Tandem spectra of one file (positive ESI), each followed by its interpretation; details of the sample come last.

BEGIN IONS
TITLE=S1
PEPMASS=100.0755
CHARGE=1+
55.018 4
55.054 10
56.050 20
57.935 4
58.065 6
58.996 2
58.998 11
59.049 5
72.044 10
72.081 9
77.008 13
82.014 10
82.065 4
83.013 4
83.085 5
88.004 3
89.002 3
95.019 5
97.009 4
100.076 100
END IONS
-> Ion formula C5H10NO+; adduct and structure open. (p = 1.00). Retention time: 168 s.
Peak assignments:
  100.076: precursor
  82.065: C5H8N+ (H2O lost)
  72.081: C4H10N+ (CO lost)
  72.044: C3H6NO+ (C2H4 lost)
  59.049: C3H7O+ (C2H3N lost)
  58.065: C3H8N+ (C2H2O lost)
  56.050: C3H6N+ (C2H4O lost)
  55.054: C4H7+ (CH3NO lost)
  55.018: C3H3O+ (C2H7N lost)

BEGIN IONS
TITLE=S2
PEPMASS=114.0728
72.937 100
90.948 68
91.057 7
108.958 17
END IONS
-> Unassigned. Retention time: 147 s.

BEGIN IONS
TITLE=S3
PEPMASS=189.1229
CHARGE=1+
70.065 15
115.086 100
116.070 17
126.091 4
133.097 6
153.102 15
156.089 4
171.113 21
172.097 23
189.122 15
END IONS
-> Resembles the [M+H]+ spectrum of 3-hydroxybutyroyl ornithine (CC(O)CC(=O)NC(CCCN)C(=O)O, m/z 219.1339); the precursor differs by -CH2O. That gives C8H16N2O3 ([M+H]+). The formula is firmer than the structure. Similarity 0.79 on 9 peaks. Retention time: 152 s.
Peak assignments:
  189.122: precursor
  172.097: C8H14NO3+ (NH3 lost)
  171.113: C8H15N2O2+ (H2O lost)
  153.102: C8H13N2O+ (2 H2O lost)
  133.097: C5H13N2O2+ (C3H4O lost)
  126.091: C7H12NO+ (CH5NO2 lost)
  116.070: C5H10NO2+ (C3H7NO lost)
  115.086: C5H11N2O+ (C3H6O2 lost)
  70.065: C4H8N+

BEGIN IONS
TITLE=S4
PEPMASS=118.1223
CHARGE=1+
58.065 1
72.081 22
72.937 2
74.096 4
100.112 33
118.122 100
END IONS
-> Likely formula C6H15NO ([M+H]+, ion C6H16NO+). (p = 0.95). Retention time: 150 s.
Chance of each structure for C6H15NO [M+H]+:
  N,N-Diethylethanolamine, CCN(CC)CCO: 36%
  3-(ethylamino)butan-2-ol, CCNC(C)C(C)O: 7%
  other: 57%
Peak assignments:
  118.122: precursor
  100.112: C6H14N+ (H2O lost)
  74.096: C4H12N+ (C2H4O lost)
  72.081: C4H10N+ (C2H6O lost)
  58.065: C3H8N+ (C3H8O lost)

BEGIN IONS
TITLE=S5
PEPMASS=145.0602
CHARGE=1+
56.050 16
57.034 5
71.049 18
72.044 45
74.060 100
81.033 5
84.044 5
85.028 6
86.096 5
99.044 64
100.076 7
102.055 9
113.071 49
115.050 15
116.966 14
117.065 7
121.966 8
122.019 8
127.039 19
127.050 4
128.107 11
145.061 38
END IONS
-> Likely formula C5H8N2O3 ([M+H]+, ion C5H9N2O3+). (p = 0.82). Retention time: 181 s.
Peak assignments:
  145.061: precursor
  127.050: C5H7N2O2+ (H2O lost)
  117.065: C4H9N2O2+ (CO lost)
  115.050: C4H7N2O2+ (CH2O lost)
  102.055: C4H8NO2+ (HNCO lost)
  85.028: C4H5O2+ (CH4N2O lost)
  84.044: C4H6NO+ (CH3NO2 lost)
  74.060: C3H8NO+ (C2HNO2 lost)
  72.044: C3H6NO+ (C2H3NO2 lost)
  71.049: C4H7O+ (CH2N2O2 lost)
  57.034: C3H5O+ (C2H4N2O2 lost)
  56.050: C3H6N+ (C2H3NO3 lost)

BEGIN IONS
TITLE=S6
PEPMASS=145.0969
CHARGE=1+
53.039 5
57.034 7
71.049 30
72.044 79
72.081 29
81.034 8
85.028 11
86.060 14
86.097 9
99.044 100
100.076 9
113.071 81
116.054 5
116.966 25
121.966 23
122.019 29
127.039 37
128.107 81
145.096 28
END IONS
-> Ion formula C6H13N2O2+; adduct and structure open. (p = 0.99). Retention time: 172 s.
Peak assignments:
  145.096: precursor
  113.071: C5H9N2O+ (CH4O lost)
  100.076: C5H10NO+ (CH3NO lost)
  99.044: C5H7O2+ (CH6N2 lost)
  86.097: C5H12N+ (CHNO2 lost)
  86.060: C4H8NO+ (C2H5NO lost)
  85.028: C4H5O2+ (C2H8N2 lost)
  81.034: C5H5O+ (CH8N2O lost)
  72.081: C4H10N+ (C2H3NO2 lost)
  72.044: C3H6NO+ (C3H7NO lost)
  71.049: C4H7O+ (C2H6N2O lost)
  57.034: C3H5O+ (C3H8N2O lost)
  53.039: C4H5+ (C2H8N2O2 lost)

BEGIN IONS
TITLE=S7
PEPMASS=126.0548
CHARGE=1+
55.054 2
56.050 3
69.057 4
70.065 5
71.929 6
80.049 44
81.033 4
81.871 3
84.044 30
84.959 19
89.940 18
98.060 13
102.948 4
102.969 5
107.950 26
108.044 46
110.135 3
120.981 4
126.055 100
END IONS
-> Ion formula C6H8NO2+; adduct and structure open. Possibly formed in the source. (p = 0.95). Retention time: 151 s.
Peak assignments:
  126.055: precursor
  108.044: C6H6NO+ (H2O lost)
  98.060: C5H8NO+ (CO lost)
  84.044: C4H6NO+ (C2H2O lost)
  81.033: C5H5O+ (CH3NO lost)
  80.049: C5H6N+ (CH2O2 lost)
  70.065: C4H8N+ (C2O2 lost)
  56.050: C3H6N+ (C3H2O2 lost)
  55.054: C4H7+ (C2HNO2 lost)

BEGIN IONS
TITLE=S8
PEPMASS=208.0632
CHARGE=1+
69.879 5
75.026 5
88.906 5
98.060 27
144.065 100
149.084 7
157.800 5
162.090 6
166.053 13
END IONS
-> Likely formula C7H13NO4S ([M+H]+, ion C7H14NO4S+). Likely class: Carboxylic acids and derivatives. (p = 0.95). Retention time: 180 s.
Chance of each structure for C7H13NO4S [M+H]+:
  N-Acetylmethionine sulfoxide, CC(=O)NC(CCS(C)=O)C(=O)O: 23%
  other: 77%
Peak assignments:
  166.053: C5H12NO3S+ (C2H2O lost)
  144.065: C6H10NO3+ (CH4OS lost)
  98.060: C5H8NO+
  75.026: C3H7S+

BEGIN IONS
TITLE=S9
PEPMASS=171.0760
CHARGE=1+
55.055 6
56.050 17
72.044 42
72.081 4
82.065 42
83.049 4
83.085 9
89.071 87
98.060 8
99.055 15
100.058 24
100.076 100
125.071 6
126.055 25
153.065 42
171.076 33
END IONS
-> Ion formula C7H11N2O3+; adduct and structure open. (p = 0.99). Retention time: 168 s.
Peak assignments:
  171.076: precursor
  153.065: C7H9N2O2+ (H2O lost)
  126.055: C6H8NO2+ (CH3NO lost)
  125.071: C6H9N2O+ (CH2O2 lost)
  100.076: C5H10NO+ (C2HNO2 lost)
  99.055: C4H7N2O+ (C3H4O2 lost)
  98.060: C5H8NO+ (C2H3NO2 lost)
  89.071: C3H9N2O+ (C4H2O2 lost)
  83.085: C6H11+ (CN2O3 lost)
  83.049: C5H7O+ (C2H4N2O2 lost)
  82.065: C5H8N+ (C2H3NO3 lost)
  72.081: C4H10N+ (C3HNO3 lost)
  72.044: C3H6NO+ (C4H5NO2 lost)
  56.050: C3H6N+
  55.055: C4H7+

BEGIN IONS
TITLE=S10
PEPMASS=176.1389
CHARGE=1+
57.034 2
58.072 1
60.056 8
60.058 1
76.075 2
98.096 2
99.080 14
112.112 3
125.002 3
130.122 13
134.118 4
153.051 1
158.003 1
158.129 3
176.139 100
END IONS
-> Likely formula C7H17N3O2 ([M+H]+, ion C7H18N3O2+). (p = 0.93). Retention time: 187 s.
Peak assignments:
  176.139: precursor
  158.129: C7H16N3O+ (H2O lost)
  134.118: C6H16NO2+ (CH2N2 lost)
  99.080: C6H11O+ (CH7N3O lost)
  98.096: C6H12N+ (CH6N2O2 lost)
  76.075: C3H10NO+
  57.034: C3H5O+

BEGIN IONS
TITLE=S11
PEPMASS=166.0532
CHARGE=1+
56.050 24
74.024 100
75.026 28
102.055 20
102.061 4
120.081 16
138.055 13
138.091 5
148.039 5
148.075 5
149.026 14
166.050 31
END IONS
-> Methionine sulfoxide, C5H11NO3S, [M+H]+, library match (level 2). SMILES CS(=O)CCC(N)C(=O)O. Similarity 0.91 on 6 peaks. Retention time: 152 s.
Peak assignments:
  149.026: C5H9O3S+ (NH3 lost)
  102.055: C4H8NO2+ (piece *CCC(N)C(=O)O)
  74.024: C2H4NO2+ (C3H8OS lost)
  56.050: C3H6N+

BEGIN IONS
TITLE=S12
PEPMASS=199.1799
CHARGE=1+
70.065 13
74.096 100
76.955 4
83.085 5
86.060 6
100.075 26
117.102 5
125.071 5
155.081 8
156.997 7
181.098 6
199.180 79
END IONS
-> Likely formula C11H22N2O ([M+H]+, ion C11H23N2O+). (p = 0.91). Retention time: 180 s.
Chance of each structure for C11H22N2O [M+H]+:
  3-cyclohexyl-1,1-diethylurea, CCN(CC)C(=O)NC1CCCCC1: 20%
  other: 80%
Peak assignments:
  199.180: precursor
  117.102: C5H13N2O+ (C6H10 lost)
  100.075: C5H10NO+ (C6H13N lost)
  86.060: C4H8NO+
  83.085: C6H11+
  74.096: C4H12N+
  70.065: C4H8N+

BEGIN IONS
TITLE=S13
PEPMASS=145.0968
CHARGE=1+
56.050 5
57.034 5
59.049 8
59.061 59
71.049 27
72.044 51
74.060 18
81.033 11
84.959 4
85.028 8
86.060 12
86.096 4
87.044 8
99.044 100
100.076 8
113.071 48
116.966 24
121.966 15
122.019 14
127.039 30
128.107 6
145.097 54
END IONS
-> Ion formula C6H13N2O2+; adduct and structure open. (p = 0.99). Retention time: 192 s.
Peak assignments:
  145.097: precursor
  113.071: C5H9N2O+ (CH4O lost)
  100.076: C5H10NO+ (CH3NO lost)
  99.044: C5H7O2+ (CH6N2 lost)
  87.044: C4H7O2+ (C2H6N2 lost)
  86.096: C5H12N+ (CHNO2 lost)
  86.060: C4H8NO+ (C2H5NO lost)
  85.028: C4H5O2+ (C2H8N2 lost)
  81.033: C5H5O+ (CH8N2O lost)
  74.060: C3H8NO+ (C3H5NO lost)
  72.044: C3H6NO+ (C3H7NO lost)
  71.049: C4H7O+ (C2H6N2O lost)
  59.061: C2H7N2+ (C4H6O2 lost)
  59.049: C3H7O+ (C3H6N2O lost)
  57.034: C3H5O+ (C3H8N2O lost)
  56.050: C3H6N+ (C3H7NO2 lost)

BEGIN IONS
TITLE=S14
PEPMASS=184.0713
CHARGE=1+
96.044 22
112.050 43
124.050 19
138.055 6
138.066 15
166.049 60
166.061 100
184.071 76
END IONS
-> Likely formula C7H9N3O3 ([M+H]+, ion C7H10N3O3+). (p = 0.94). Retention time: 157 s.
Chance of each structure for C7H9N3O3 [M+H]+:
  3-[(2-oxo-1H-pyrimidin-6-yl)amino]propanoic acid, O=C(O)CCNc1ccnc(=O)[nH]1: 25%
  3-[(6-oxo-1H-pyrimidin-2-yl)amino]propanoic acid, O=C(O)CCNc1nccc(=O)[nH]1: 6%
  other: 69%
Peak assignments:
  184.071: precursor
  166.061: C7H8N3O2+ (H2O lost)
  138.066: C6H8N3O+ (CH2O2 lost)
  124.050: C5H6N3O+ (C2H4O2 lost)
  112.050: C4H6N3O+ (C3H4O2 lost)
  96.044: C5H6NO+ (C2H4N2O2 lost)

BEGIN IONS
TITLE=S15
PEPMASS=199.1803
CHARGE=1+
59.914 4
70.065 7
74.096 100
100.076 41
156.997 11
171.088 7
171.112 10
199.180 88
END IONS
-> Likely formula C11H22N2O ([M+H]+, ion C11H23N2O+). Likely class: Organic carbonic acids and derivatives. (p = 0.98). Retention time: 195 s.
Chance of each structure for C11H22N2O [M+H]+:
  3-cyclohexyl-1,1-diethylurea, CCN(CC)C(=O)NC1CCCCC1: 20%
  3-(cyclopentylmethyl)-1,1-diethylurea, CCN(CC)C(=O)NCC1CCCC1: 4%
  other: 76%
Peak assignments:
  199.180: precursor
  100.076: C5H10NO+ (C6H13N lost)
  74.096: C4H12N+
  70.065: C4H8N+

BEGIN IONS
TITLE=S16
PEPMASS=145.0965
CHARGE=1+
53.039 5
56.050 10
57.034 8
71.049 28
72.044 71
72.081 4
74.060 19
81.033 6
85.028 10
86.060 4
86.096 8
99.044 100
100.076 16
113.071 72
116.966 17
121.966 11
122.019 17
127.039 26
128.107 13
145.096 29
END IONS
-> Ion formula C6H13N2O2+; adduct and structure open. (p = 0.99). Retention time: 179 s.
Peak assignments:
  145.096: precursor
  113.071: C5H9N2O+ (CH4O lost)
  100.076: C5H10NO+ (CH3NO lost)
  99.044: C5H7O2+ (CH6N2 lost)
  86.096: C5H12N+ (CHNO2 lost)
  86.060: C4H8NO+ (C2H5NO lost)
  85.028: C4H5O2+ (C2H8N2 lost)
  81.033: C5H5O+ (CH8N2O lost)
  74.060: C3H8NO+ (C3H5NO lost)
  72.081: C4H10N+ (C2H3NO2 lost)
  72.044: C3H6NO+ (C3H7NO lost)
  71.049: C4H7O+ (C2H6N2O lost)
  57.034: C3H5O+ (C3H8N2O lost)
  56.050: C3H6N+ (C3H7NO2 lost)
  53.039: C4H5+ (C2H8N2O2 lost)

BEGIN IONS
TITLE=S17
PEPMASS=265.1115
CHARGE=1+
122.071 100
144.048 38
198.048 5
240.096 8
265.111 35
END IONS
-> Ion formula C12H17N4OS+; adduct and structure open. (p = 0.92). Retention time: 195 s.
Peak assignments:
  265.111: precursor
  144.048: C6H10NOS+
  122.071: C6H8N3+

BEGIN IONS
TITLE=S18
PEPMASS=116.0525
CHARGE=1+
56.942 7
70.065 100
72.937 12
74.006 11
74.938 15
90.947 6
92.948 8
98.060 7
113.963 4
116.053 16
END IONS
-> Ion formula C5H10NS+; adduct and structure open. Possibly formed in the source. (p = 0.96). Retention time: 185 s.
Peak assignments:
  116.053: precursor
  74.006: C2H4NS+ (C3H6 lost)
  70.065: C4H8N+ (CH2S lost)

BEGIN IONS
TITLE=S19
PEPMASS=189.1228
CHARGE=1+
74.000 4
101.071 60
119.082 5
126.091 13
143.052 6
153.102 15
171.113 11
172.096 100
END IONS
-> Likely formula C8H16N2O3 ([M+H]+, ion C8H17N2O3+). (p = 0.97). Retention time: 187 s.
Chance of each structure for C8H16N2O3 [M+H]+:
  4-amino-2-(butanoylamino)butanoic acid, CCCC(=O)NC(CCN)C(=O)O (in silico): 17%
  other: 83%
Peak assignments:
  172.096: C8H14NO3+ (NH3 lost)
  171.113: C8H15N2O2+ (H2O lost)
  153.102: C8H13N2O+ (2 H2O lost)
  126.091: C7H12NO+ (CH5NO2 lost)
  119.082: C4H11N2O2+ (C4H6O lost)
  101.071: C4H9N2O+ (C4H8O2 lost)

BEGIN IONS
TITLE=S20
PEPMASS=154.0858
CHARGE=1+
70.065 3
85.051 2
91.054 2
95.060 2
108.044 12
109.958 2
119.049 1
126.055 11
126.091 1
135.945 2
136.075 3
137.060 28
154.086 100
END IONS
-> Ion formula C8H12NO2+; adduct and structure open. (p = 1.00). Retention time: 180 s.
Peak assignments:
  154.086: precursor
  137.060: C8H9O2+ (NH3 lost)
  136.075: C8H10NO+ (H2O lost)
  126.091: C7H12NO+ (CO lost)
  126.055: C6H8NO2+ (C2H4 lost)
  119.049: C8H7O+ (H2O + NH3 lost)
  108.044: C6H6NO+ (C2H6O lost)
  91.054: C7H7+ (CH5NO2 lost)
  70.065: C4H8N+ (C4H4O2 lost)

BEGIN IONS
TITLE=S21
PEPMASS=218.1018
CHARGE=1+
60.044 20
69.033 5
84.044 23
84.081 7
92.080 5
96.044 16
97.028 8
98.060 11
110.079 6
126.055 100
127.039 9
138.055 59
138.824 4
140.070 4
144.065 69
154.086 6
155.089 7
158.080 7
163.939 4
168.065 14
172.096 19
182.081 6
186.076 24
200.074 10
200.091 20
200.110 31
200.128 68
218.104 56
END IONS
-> Ion formula C9H16NO5+; adduct and structure open. (p = 0.92). Retention time: 148 s.
Chance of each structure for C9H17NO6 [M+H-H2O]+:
  COC1C(O)C(CO)OC(O)C1NC(C)=O: 19%
  Methyl 2-acetamido-2-deoxy-glucopyranoside, COC1OC(CO)C(O)C(O)C1NC(C)=O: 16%
  other: 65%
Peak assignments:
  218.104: precursor
  200.091: C9H14NO4+ (H2O lost)
  186.076: C8H12NO4+ (CH4O lost)
  182.081: C9H12NO3+ (2 H2O lost)
  172.096: C8H14NO3+ (CH2O2 lost)
  168.065: C8H10NO3+ (CH6O2 lost)
  158.080: C7H12NO3+ (C2H4O2 lost)
  154.086: C8H12NO2+ (CH2O2 + H2O lost)
  144.065: C6H10NO3+ (C3H6O2 lost)
  140.070: C7H10NO2+ (C2H6O3 lost)
  138.055: C7H8NO2+ (C2H8O3 lost)
  127.039: C6H7O3+ (C3H9NO2 lost)
  126.055: C6H8NO2+ (C3H8O3 lost)
  98.060: C5H8NO+
  97.028: C5H5O2+
  96.044: C5H6NO+
  84.081: C5H10N+
  84.044: C4H6NO+
  69.033: C4H5O+
  60.044: C2H6NO+

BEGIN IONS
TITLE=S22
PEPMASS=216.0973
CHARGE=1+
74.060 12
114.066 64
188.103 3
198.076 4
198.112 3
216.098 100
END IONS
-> Likely formula C8H13N3O4 ([M+H]+, ion C8H14N3O4+). (p = 0.74). Retention time: 153 s.
Peak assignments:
  216.098: precursor
  188.103: C7H14N3O3+ (CO lost)
  114.066: C4H8N3O+
  74.060: C3H8NO+

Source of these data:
Source: Homo sapiens
Sample metadata: treatment: omnivore diet; extract: lyophilized; material: stool; method: LC-MS/MS positive, data-dependent MS2 setting IE2
Dataset: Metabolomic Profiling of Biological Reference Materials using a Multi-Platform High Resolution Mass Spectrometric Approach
